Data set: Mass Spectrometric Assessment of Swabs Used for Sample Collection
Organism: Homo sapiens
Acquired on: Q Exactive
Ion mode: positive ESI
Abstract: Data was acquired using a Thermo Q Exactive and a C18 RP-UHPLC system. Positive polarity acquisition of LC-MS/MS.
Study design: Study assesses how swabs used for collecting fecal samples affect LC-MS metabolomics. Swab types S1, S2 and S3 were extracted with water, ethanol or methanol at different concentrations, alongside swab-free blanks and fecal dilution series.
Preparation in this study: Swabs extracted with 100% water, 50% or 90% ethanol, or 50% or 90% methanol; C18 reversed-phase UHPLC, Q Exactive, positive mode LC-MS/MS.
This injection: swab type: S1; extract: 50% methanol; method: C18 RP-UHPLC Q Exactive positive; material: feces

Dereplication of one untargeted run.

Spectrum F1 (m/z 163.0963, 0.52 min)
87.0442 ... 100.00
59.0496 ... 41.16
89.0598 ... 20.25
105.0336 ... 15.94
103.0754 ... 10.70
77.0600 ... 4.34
The ion is C7H15O4+.

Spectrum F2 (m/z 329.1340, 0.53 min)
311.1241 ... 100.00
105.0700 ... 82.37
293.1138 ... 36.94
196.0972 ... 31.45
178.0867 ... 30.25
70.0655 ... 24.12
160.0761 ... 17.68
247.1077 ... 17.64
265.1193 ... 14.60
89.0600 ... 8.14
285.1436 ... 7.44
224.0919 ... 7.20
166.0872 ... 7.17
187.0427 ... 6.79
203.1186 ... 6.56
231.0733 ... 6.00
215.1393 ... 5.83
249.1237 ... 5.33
Likely formula C14H20N2O7 ([M+H]+, ion C14H21N2O7+).

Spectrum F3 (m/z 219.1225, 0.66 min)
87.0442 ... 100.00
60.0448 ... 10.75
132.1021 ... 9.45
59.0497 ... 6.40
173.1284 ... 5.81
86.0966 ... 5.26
The ion is C10H19O5+. This ion alone may not settle the call.
